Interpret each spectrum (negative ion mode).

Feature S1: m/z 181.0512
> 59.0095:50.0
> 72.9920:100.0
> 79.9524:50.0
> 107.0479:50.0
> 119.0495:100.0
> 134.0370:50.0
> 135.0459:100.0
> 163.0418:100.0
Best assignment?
[M-H]-, C9H10O4, c1(O)ccc(CC(O)C(=O)O)cc1, Hydroxyphenyllactic acid [level 2] The spectrum does not separate it from 4-Hydroxyphenyllactic acid (CC(O)(C(=O)O)c1ccc(O)cc1). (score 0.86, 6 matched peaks). tR 4.6 min.
Annotated peaks: 72.9920 C2HO3- | 119.0495 C8H7O- (loss of CH2O3) | 134.0370 C8H6O2-• | 135.0459 C8H7O2- (loss of CH2O2)

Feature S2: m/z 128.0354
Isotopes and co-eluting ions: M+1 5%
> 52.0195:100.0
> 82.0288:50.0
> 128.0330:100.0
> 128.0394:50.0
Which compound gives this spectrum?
Composition C5H6NO3-; not identified further. Class: Carboxylic acids and derivatives. Confidence 1.00. tR 4.7 min.
Annotated peaks: 52.0195 C3H2N- (loss of C2H4O3) | 82.0288 C4H4NO- (loss of CH2O2)

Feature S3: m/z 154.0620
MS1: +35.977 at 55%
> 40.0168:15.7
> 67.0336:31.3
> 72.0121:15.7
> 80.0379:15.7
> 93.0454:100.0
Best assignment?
[M-H]-, C6H9N3O2, NC(Cc1cnc[nH]1)C(=O)O, histidine [level 2]. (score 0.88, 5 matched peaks). tR 4.7 min.
Annotated peaks: 80.0379 C4H4N2-• | 93.0454 C5H5N2- (loss of CH3NO2)

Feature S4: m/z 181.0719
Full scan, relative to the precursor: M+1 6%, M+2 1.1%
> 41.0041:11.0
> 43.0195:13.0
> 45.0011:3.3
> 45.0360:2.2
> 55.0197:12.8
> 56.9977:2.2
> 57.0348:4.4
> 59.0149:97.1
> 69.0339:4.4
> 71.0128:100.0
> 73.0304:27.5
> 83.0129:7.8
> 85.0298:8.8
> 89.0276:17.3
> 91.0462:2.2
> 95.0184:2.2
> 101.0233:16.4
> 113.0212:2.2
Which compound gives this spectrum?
Level 3: C6H14O6 | [M-H]- | Mannitol or isomer | C(O)(C(O)CO)C(O)C(O)CO. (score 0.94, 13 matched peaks). tR 4.7 min.
Annotated peaks: 41.0041 C2HO- | 43.0195 C2H3O- | 55.0197 C3H3O- | 57.0348 C3H5O- | 59.0149 C2H3O2- | 71.0128 C3H3O2- | 73.0304 C3H5O2- | 83.0129 C4H3O2- (loss of C2H10O4) | 85.0298 C4H5O2- (loss of C2H8O4) | 101.0233 C4H5O3- (loss of C2H8O3)

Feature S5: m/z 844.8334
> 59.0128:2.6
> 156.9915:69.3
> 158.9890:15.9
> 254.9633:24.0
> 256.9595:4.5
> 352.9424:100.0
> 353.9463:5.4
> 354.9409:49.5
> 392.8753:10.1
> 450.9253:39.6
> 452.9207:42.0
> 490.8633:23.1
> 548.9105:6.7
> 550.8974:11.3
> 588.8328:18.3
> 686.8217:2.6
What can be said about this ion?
Unassigned. tR 4.8 min.

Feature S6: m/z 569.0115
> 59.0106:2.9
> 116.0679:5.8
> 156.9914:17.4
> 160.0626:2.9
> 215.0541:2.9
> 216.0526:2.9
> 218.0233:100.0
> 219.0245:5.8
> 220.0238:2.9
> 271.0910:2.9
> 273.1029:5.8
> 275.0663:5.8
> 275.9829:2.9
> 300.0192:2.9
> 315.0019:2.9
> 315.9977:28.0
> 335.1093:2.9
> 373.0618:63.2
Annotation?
No confident match or formula. tR 4.9 min.

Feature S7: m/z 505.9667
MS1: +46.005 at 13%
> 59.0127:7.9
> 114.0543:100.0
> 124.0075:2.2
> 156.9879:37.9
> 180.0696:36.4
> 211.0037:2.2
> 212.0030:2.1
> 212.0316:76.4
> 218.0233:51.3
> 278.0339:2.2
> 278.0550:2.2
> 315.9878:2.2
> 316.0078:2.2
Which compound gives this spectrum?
No annotation. tR 4.9 min.

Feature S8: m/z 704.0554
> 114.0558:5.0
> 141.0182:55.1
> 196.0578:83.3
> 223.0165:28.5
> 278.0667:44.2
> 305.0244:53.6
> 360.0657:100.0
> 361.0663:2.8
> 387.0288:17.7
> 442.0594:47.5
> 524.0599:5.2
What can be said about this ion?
C18H21F3N3O23- fits the precursor and fragments; [M-H]- of C18H22F3N3O23. Structure not assigned. tR 5.0 min.
Annotated peaks: 114.0558 C5H8NO2-

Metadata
Sample origin: Homo sapiens
Instrument: ABI Sciex 6600 TripleTOF
Sample metadata: material: Cultured cells; genotype: wild type; strain: PLC/PRF/5 (PLC) hepatocellular carcinoma cell line; chromatography: HILIC; ACQUITY UPLC BEH Amide (100 x 2.1mm,1.7um)
Dataset: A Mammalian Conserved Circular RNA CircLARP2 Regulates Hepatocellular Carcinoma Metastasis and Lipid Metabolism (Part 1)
